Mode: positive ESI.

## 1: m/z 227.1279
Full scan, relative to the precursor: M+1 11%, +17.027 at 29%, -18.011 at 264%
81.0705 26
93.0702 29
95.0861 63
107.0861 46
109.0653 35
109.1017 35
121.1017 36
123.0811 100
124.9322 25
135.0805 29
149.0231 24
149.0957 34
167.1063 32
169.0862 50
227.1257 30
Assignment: Likely formula C12H18O4 ([M+H]+, ion C12H19O4+). Estimated probability 0.91. Observed at 133 s. Collision energy 30.
Peaks:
- 169.0862: C9H13O3+
- 135.0805: C9H11O+
- 123.0811: C8H11O+
- 121.1017: C9H13+
- 109.1017: C8H13+
- 109.0653: C7H9O+
- 107.0861: C8H11+
- 95.0861: C7H11+
- 93.0702: C7H9+
- 81.0705: C6H9+

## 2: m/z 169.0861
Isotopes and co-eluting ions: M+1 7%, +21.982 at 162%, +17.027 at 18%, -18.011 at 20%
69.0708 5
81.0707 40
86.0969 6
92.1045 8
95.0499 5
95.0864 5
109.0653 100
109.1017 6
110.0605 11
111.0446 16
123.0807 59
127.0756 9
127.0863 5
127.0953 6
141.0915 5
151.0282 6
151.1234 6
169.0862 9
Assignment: Ion formula C9H13O3+; adduct and structure open. Estimated probability 1.00. Observed at 137 s. Collision energy 30.
Peaks:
- 169.0862: C9H13O3+ precursor
- 141.0915: C8H13O2+
- 127.0756: C7H11O2+
- 123.0807: C8H11O+
- 111.0446: C6H7O2+
- 109.0653: C7H9O+
- 95.0864: C7H11+
- 95.0499: C6H7O+
- 81.0707: C6H9+
- 69.0708: C5H9+

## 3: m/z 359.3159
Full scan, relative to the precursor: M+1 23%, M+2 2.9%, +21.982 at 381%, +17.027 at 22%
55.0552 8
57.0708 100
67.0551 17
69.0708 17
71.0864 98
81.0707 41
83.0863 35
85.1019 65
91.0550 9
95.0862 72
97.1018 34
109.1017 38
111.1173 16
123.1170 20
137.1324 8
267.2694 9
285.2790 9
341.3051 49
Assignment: [M+H]+ of MG 18:0, C21H42O4; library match, given at the level the spectrum supports. Compound class: monoacylglycerol. Observed at 137 s. Collision energy 30.
Peaks:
- 137.1324: C10H17+
- 123.1170: C9H15+
- 111.1173: C8H15+
- 109.1017: C8H13+
- 97.1018: C7H13+
- 95.0862: C7H11+
- 85.1019: C6H13+
- 83.0863: C6H11+
- 81.0707: C6H9+
- 71.0864: C5H11+
- 69.0708: C5H9+
- 67.0551: C5H7+
- 57.0708: C4H9+
- 55.0552: C4H7+

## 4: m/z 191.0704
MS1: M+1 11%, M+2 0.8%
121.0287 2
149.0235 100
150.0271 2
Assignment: Ion formula C11H11O3+; adduct and structure open. Estimated probability 0.99. Observed at 138 s. Collision energy 30.
Structure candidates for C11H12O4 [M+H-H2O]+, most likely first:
- 0.40 2-propoxycarbonylbenzoic acid, CCCOC(=O)c1ccccc1C(=O)O
- 0.60 not listed
Peaks:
- 149.0235: C8H5O3+

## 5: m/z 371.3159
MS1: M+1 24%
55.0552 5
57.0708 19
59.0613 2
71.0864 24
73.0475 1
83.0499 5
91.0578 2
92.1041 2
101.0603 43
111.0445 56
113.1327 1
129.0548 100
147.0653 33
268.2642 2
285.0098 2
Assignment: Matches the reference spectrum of Di(2-ethylhexyl) adipate. Formula C22H42O4, ion [M+H]+, structure C(C)C(CCCC)COC(=O)CCCCC(=O)OCC(CC)CCCC. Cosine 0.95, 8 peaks. Observed at 139 s. Collision energy 30.
Peaks:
- 147.0653: C6H11O4+
- 129.0548: C6H9O3+
- 111.0445: C6H7O2+
- 101.0603: C5H9O2+
- 83.0499: C5H7O+
- 71.0864: C5H11+
- 57.0708: C4H9+ from *CCCC
- 55.0552: C4H7+

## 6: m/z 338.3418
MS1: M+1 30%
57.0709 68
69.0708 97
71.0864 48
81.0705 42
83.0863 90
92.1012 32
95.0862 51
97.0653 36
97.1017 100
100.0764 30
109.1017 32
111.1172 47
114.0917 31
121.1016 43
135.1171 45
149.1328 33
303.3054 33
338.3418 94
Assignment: C22H43NO, seen as [M+H]+: FA 22:1 amide. Observed at 143 s. Collision energy 30.
Peaks:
- 338.3418: C22H44NO+ precursor
- 303.3054: C22H39+
- 149.1328: C11H17+
- 135.1171: C10H15+
- 121.1016: C9H13+
- 114.0917: C6H12NO+
- 111.1172: C8H15+
- 109.1017: C8H13+
- 100.0764: C5H10NO+
- 97.1017: C7H13+
- 97.0653: C6H9O+
- 95.0862: C7H11+
- 83.0863: C6H11+
- 81.0705: C6H9+
- 71.0864: C5H11+
- 69.0708: C5H9+
- 57.0709: C4H9+

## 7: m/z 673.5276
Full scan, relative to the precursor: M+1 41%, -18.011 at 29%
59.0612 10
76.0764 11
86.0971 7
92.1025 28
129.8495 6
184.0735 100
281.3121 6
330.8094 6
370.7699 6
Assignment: [M+H]+ of SM 32:2;O2, C37H73N2O6P (rule-based lipid annotation). Observed at 143 s. Collision energy 30.
Peaks:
- 184.0735: C5H15NO4P+
- 86.0971: C5H12N+
- 76.0764: C3H10NO+
- 59.0612: C2H7N2+

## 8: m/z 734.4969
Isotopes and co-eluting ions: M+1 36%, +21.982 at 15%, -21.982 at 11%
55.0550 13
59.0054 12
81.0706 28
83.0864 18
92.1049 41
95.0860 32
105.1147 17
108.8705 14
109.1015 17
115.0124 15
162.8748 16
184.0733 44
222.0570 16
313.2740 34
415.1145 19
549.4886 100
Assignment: phosphatidylserine; PS 32:1; C38H72NO10P; [M+H]+. Observed at 144 s. Collision energy 30.
Peaks:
- 549.4886: C35H65O4+
- 222.0570: C14H8NO2+
- 109.1015: C8H13+
- 95.0860: C7H11+
- 83.0864: C6H11+
- 81.0706: C6H9+
- 55.0550: C4H7+

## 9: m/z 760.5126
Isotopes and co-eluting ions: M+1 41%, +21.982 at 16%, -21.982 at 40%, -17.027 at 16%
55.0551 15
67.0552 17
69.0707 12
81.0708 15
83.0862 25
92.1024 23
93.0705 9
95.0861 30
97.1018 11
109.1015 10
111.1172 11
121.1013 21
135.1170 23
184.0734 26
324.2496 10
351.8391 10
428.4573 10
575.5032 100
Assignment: PS 34:2, C40H74NO10P, [M+H]+; phosphatidylserine by its class-specific fragments. Observed at 146 s. Collision energy 30.
Peaks:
- 135.1170: C10H15+
- 121.1013: C9H13+
- 111.1172: C8H15+
- 109.1015: C8H13+
- 97.1018: C7H13+
- 95.0861: C7H11+
- 93.0705: C7H9+
- 83.0862: C6H11+
- 81.0708: C6H9+
- 69.0707: C5H9+
- 67.0552: C5H7+
- 55.0551: C4H7+

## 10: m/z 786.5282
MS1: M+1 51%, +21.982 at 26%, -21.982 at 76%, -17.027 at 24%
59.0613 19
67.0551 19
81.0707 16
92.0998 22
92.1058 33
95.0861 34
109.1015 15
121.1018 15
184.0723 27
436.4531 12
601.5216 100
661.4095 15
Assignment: Lipid: PS 36:3 (C42H76NO10P, [M+H]+). Observed at 148 s. Collision energy 30.
Peaks:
- 661.4095: C34H62O10P+
- 601.5216: C39H69O4+
- 436.4531: C29H58NO+
- 121.1018: C9H13+
- 109.1015: C8H13+
- 95.0861: C7H11+
- 81.0707: C6H9+
- 67.0551: C5H7+

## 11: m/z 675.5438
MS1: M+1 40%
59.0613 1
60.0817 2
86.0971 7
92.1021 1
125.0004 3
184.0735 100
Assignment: SM 32:1;O2, C37H75N2O6P, [M+H]+; sphingomyelin by its class-specific fragments. Observed at 149 s. Collision energy 30.
Peaks:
- 184.0735: C5H15NO4P+
- 86.0971: C5H12N+

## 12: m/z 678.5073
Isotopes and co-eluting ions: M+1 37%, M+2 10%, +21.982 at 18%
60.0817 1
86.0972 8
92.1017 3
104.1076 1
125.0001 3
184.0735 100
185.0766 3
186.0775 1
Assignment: Level 3: PC 28:0 | C36H72NO8P | [M+H]+. Observed at 150 s. Collision energy 30.
Peaks:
- 184.0735: C5H15NO4P+
- 86.0972: C5H12N+

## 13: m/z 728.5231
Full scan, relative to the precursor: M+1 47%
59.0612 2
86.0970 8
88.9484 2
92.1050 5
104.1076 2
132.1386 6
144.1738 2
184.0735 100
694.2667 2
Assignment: [M+H]+ of PC 32:3, C40H74NO8P (rule-based lipid annotation). Observed at 151 s. Collision energy 30.
Peaks:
- 184.0735: C5H15NO4P+
- 132.1386: C7H18NO+
- 86.0970: C5H12N+

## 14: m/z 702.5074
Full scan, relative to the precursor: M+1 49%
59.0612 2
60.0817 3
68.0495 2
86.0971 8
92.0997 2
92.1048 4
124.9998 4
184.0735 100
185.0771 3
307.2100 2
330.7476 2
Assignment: Level 3: PC 30:2 | C38H72NO8P | [M+H]+. Observed at 151 s. Collision energy 30.
Peaks:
- 184.0735: C5H15NO4P+
- 86.0971: C5H12N+

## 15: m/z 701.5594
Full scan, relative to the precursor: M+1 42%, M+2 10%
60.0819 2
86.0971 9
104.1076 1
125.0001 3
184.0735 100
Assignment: sphingomyelin; SM 34:2;O2; C39H77N2O6P; [M+H]+. Observed at 152 s. Collision energy 30.
Peaks:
- 184.0735: C5H15NO4P+
- 86.0971: C5H12N+

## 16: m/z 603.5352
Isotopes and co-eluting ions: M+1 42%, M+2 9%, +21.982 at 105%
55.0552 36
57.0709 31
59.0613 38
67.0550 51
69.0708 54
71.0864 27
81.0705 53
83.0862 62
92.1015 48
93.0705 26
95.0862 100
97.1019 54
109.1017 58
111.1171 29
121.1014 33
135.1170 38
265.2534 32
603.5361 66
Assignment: Likely formula C39H72O5 ([M+H-H2O]+, ion C39H71O4+). Class: Glycerolipids. Estimated probability 0.92. Observed at 152 s. Collision energy 30.
Peaks:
- 603.5361: C39H71O4+ precursor
- 265.2534: C18H33O+
- 135.1170: C10H15+
- 121.1014: C9H13+
- 111.1171: C8H15+
- 109.1017: C8H13+
- 97.1019: C7H13+
- 95.0862: C7H11+
- 93.0705: C7H9+
- 83.0862: C6H11+
- 81.0705: C6H9+
- 71.0864: C5H11+
- 69.0708: C5H9+
- 67.0550: C5H7+
- 57.0709: C4H9+
- 55.0552: C4H7+

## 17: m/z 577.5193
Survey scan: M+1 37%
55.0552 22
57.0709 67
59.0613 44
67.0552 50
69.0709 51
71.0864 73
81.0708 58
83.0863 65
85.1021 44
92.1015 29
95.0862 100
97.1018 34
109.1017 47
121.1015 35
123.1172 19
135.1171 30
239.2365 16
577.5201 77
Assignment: Ion formula C37H69O4+; adduct and structure open. Class: Glycerolipids. Estimated probability 1.00. Observed at 155 s. Collision energy 30.
Peaks:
- 577.5201: C37H69O4+ precursor
- 135.1171: C10H15+
- 123.1172: C9H15+
- 121.1015: C9H13+
- 109.1017: C8H13+
- 97.1018: C7H13+
- 95.0862: C7H11+
- 85.1021: C6H13+
- 83.0863: C6H11+
- 81.0708: C6H9+
- 71.0864: C5H11+
- 69.0709: C5H9+
- 67.0552: C5H7+
- 57.0709: C4H9+
- 55.0552: C4H7+

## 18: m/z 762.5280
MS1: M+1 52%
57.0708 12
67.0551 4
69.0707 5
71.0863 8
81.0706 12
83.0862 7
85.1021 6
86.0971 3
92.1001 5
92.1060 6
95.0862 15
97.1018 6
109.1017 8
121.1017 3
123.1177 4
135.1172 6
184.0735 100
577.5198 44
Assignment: phosphatidylserine; PS 34:1; C40H76NO10P; [M+H]+. Observed at 155 s. Collision energy 30.
Peaks:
- 135.1172: C10H15+
- 109.1017: C8H13+
- 97.1018: C7H13+
- 95.0862: C7H11+
- 85.1021: C6H13+
- 83.0862: C6H11+
- 81.0706: C6H9+
- 71.0863: C5H11+
- 69.0707: C5H9+
- 57.0708: C4H9+

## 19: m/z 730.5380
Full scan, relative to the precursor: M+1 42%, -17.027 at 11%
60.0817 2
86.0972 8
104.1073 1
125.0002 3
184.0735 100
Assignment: Level 3: PC 32:2 | C40H76NO8P | [M+H]+. Observed at 155 s. Collision energy 30.
Peaks:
- 184.0735: C5H15NO4P+
- 86.0972: C5H12N+

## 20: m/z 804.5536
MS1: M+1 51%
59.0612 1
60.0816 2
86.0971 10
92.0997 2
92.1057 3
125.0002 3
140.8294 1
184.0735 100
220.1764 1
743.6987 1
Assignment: PC 38:7, C46H78NO8P, [M+H]+; phosphatidylcholine by its class-specific fragments. Observed at 155 s. Collision energy 30.
Peaks:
- 184.0735: C5H15NO4P+
- 86.0971: C5H12N+

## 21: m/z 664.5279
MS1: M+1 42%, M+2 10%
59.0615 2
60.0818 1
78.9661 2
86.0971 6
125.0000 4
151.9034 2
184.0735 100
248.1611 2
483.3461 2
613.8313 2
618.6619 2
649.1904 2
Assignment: [M+H]+ of PC O-28:0, C36H74NO7P (rule-based lipid annotation). Observed at 158 s. Collision energy 30.
Peaks:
- 184.0735: C5H15NO4P+
- 86.0971: C5H12N+

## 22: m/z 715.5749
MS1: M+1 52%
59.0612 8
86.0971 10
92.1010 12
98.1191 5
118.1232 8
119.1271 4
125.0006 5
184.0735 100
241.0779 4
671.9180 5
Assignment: Lipid: SM 35:2;O2 (C40H79N2O6P, [M+H]+). Observed at 158 s. Collision energy 30.
Peaks:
- 184.0735: C5H15NO4P+
- 125.0006: C2H6O4P+
- 118.1232: C6H16NO+
- 86.0971: C5H12N+
- 59.0612: C2H7N2+

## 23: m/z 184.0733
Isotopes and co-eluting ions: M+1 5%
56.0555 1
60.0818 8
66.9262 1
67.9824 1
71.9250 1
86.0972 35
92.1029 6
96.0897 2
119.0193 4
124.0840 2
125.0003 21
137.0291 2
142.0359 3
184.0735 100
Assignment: Ion formula C5H15NO4P+; adduct and structure open. May be an in-source fragment. Estimated probability 1.00. Observed at 163 s. Collision energy 30.
Peaks:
- 184.0735: C5H15NO4P+ precursor
- 125.0003: C2H6O4P+
- 86.0972: C5H12N+
- 60.0818: C3H10N+

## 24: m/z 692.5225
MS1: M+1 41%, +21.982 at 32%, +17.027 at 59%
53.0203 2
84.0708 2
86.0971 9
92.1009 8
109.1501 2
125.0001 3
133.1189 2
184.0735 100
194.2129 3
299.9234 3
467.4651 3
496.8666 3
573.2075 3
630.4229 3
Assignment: Fragments are those of a phosphatidylcholine. Mass fits PC 29:0, C37H74NO8P, as [M+H]+. Observed at 163 s. Collision energy 30.
Peaks:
- 184.0735: C5H15NO4P+
- 86.0971: C5H12N+

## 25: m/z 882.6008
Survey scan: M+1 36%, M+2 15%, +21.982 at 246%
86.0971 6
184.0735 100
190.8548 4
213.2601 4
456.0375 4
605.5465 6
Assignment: Fragments are those of a phosphatidylcholine. Mass fits PC 44:10, C52H84NO8P, as [M+H]+. Observed at 164 s. Collision energy 30.
Peaks:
- 184.0735: C5H15NO4P+
- 86.0971: C5H12N+

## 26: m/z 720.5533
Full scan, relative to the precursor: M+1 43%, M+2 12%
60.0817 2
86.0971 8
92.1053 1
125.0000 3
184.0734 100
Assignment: PC 31:0, C39H78NO8P, [M+H]+; phosphatidylcholine by its class-specific fragments. Sum composition; the individual chains are not resolved. Observed at 164 s. Collision energy 30.
Peaks:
- 184.0734: C5H15NO4P+
- 86.0971: C5H12N+

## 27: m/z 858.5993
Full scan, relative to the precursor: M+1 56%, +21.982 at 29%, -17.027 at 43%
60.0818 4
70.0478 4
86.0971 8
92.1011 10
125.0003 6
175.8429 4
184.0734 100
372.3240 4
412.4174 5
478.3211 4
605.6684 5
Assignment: [M+H]+ of PC 42:8, C50H84NO8P (rule-based lipid annotation). Observed at 166 s. Collision energy 30.
Peaks:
- 412.4174: C26H54NO2+
- 184.0734: C5H15NO4P+
- 125.0003: C2H6O4P+
- 86.0971: C5H12N+
- 60.0818: C3H10N+

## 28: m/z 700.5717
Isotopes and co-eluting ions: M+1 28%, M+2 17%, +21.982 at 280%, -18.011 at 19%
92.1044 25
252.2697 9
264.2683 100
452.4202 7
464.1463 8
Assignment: Head-group and chain ions give hexosylceramide: HexCer 18:1;O2/16:0, C40H77NO8, [M+H]+. Observed at 166 s. Collision energy 30.
Peaks:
- 252.2697: C17H34N+

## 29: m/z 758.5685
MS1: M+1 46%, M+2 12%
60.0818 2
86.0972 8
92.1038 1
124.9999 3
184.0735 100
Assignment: Fragments are those of a phosphatidylcholine. Mass fits PC 34:2, C42H80NO8P, as [M+H]+. Observed at 167 s. Collision energy 30.
Peaks:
- 184.0735: C5H15NO4P+
- 86.0972: C5H12N+

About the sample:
Organism: Homo sapiens
Acquired on: Thermo Q Exactive Orbitrap
Material: melanoma cells
Strain: A375
Extract: methanol
Method: positive ion mode, C18 reversed phase
Run details: chromatography: Reversed phase; Phenomenex Kinetex C18 (30 x 2.1mm,1.7 um)
Dataset: Ranolazine induced metabolic rewiring improves melanoma responses to targeted therapy and immunotherapy - lipidomics
Repository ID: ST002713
